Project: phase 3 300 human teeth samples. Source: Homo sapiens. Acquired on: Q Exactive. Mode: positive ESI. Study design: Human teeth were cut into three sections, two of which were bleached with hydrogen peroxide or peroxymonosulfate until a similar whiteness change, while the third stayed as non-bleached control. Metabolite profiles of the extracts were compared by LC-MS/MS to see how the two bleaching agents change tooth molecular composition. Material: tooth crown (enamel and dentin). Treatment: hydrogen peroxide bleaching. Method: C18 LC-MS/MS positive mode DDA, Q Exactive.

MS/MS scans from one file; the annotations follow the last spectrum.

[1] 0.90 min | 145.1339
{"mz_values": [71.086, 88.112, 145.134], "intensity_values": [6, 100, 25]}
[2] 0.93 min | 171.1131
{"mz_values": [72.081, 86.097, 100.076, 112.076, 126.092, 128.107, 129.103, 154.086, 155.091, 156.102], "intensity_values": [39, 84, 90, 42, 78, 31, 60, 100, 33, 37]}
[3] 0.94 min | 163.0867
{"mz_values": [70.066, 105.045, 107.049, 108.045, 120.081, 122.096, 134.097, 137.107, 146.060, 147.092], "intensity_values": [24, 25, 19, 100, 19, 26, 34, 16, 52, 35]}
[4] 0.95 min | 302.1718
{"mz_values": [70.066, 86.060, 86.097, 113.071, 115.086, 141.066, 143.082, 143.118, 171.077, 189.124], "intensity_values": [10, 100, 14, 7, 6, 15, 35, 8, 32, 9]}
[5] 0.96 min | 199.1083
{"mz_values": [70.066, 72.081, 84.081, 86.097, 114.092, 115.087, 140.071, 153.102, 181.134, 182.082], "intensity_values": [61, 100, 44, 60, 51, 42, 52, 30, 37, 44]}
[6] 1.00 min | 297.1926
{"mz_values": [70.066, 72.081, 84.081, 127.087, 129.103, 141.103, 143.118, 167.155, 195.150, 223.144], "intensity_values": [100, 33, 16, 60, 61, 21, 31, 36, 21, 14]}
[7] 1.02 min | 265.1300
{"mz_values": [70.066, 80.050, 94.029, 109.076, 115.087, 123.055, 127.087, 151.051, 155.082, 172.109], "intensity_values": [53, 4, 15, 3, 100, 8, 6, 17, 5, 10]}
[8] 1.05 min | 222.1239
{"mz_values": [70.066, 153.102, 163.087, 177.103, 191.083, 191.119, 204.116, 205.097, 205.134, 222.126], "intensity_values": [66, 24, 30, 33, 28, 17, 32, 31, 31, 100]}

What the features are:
1 (145.1339): C7H17N2O+; most likely C7H16N2O as [M+H]+. No structure assigned. Likely class: Carboxylic acids and derivatives.
Annotated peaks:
  71.086 C5H11+ (loss of C2H6N2O)
  88.112 C5H14N+ (loss of C2H3NO)
  145.134 C7H17N2O+ precursor
2 (171.1131): Composition C8H15N2O2+; not identified further.
Annotated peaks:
  72.081 C4H10N+ (loss of C4H5NO2)
  86.097 C5H12N+ (loss of C3H3NO2)
  100.076 C5H10NO+ (loss of C3H5NO)
  112.076 C6H10NO+ (loss of C2H5NO)
  126.092 C7H12NO+ (loss of CH3NO)
  128.107 C7H14NO+ (loss of HNCO)
  129.103 C6H13N2O+ (loss of C2H2O)
  154.086 C8H12NO2+ (loss of NH3)
3 (163.0867): Composition C9H11N2O+; not identified further. Confidence 0.95.
Annotated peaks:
  70.066 C4H8N+ (loss of C5H3NO)
  105.045 C6H5N2+ (loss of C3H6O)
  107.049 C7H7O+ (loss of C2H4N2)
  108.045 C6H6NO+ (loss of C3H5N)
  120.081 C8H10N+ (loss of HNCO)
  146.060 C9H8NO+ (loss of NH3)
4 (302.1718): C13H24N3O5+; most likely C13H23N3O5 as [M+H]+. No structure assigned. Confidence 0.97.
Possible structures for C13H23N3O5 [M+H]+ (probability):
  CC(C)CC(NC(=O)CNC(=O)C1CC(O)CN1)C(=O)O (in silico) 10%
  CCC(C)C(NC(=O)CNC(=O)C1CC(O)CN1)C(=O)O (in silico) 6%
  other 84%
Annotated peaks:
  70.066 C4H8N+
  86.060 C4H8NO+
  86.097 C5H12N+
  113.071 C5H9N2O+ (loss of C8H15NO4)
  115.086 C5H11N2O+ (loss of C8H13NO4)
  141.066 C6H9N2O2+ (loss of C7H15NO3)
  143.082 C6H11N2O2+ (loss of C7H13NO3)
  143.118 C7H15N2O+ (loss of C6H9NO4)
  171.077 C7H11N2O3+ (loss of C6H13NO2)
  189.124 C8H17N2O3+ (loss of C5H7NO2)
5 (199.1083): C9H15N2O3+; most likely C9H14N2O3 as [M+H]+. No structure assigned.
Annotated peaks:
  70.066 C4H8N+ (loss of C5H7NO3)
  72.081 C4H10N+ (loss of C5H5NO3)
  84.081 C5H10N+ (loss of C4H5NO3)
  86.097 C5H12N+ (loss of C4H3NO3)
  114.092 C6H12NO+ (loss of C3H3NO2)
  115.087 C5H11N2O+ (loss of C4H4O2)
  140.071 C7H10NO2+ (loss of C2H5NO)
  153.102 C8H13N2O+ (loss of CH2O2)
  182.082 C9H12NO3+ (loss of NH3)
6 (297.1926): C14H25N4O3+; most likely C14H24N4O3 as [M+H]+. No structure assigned. Likely class: Carboxylic acids and derivatives.
Annotated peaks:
  70.066 C4H8N+
  72.081 C4H10N+
  84.081 C5H10N+
  127.087 C6H11N2O+ (loss of C8H14N2O2)
  129.103 C6H13N2O+ (loss of C8H12N2O2)
  141.103 C7H13N2O+ (loss of C7H12N2O2)
  143.118 C7H15N2O+ (loss of C7H10N2O2)
  167.155 C10H19N2+ (loss of C4H6N2O3)
  195.150 C11H19N2O+ (loss of C3H6N2O2)
  223.144 C12H19N2O2+ (loss of C2H6N2O)
7 (265.1300): C12H17N4O3+; most likely C12H16N4O3 as [M+H]+. No structure assigned. Likely class: Carboxylic acids and derivatives.
Annotated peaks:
  70.066 C4H8N+ (loss of C8H9N3O3)
  94.029 C5H4NO+ (loss of C7H13N3O2)
  115.087 C5H11N2O+ (loss of C7H6N2O2)
  123.055 C6H7N2O+ (loss of C6H10N2O2)
  127.087 C6H11N2O+ (loss of C6H6N2O2)
  151.051 C7H7N2O2+ (loss of C5H10N2O)
  155.082 C7H11N2O2+ (loss of C5H6N2O)
  172.109 C7H14N3O2+ (loss of C5H3NO)
8 (222.1239): Composition C11H16N3O2+; not identified further.
Annotated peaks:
  70.066 C4H8N+ (loss of C7H8N2O2)
  153.102 C8H13N2O+ (loss of C3H3NO)
  163.087 C9H11N2O+ (loss of C2H5NO)
  177.103 C10H13N2O+ (loss of CH3NO)
  191.083 C10H11N2O2+ (loss of CH5N)
  205.097 C11H13N2O2+ (loss of NH3)
  222.126 C11H16N3O2+ precursor
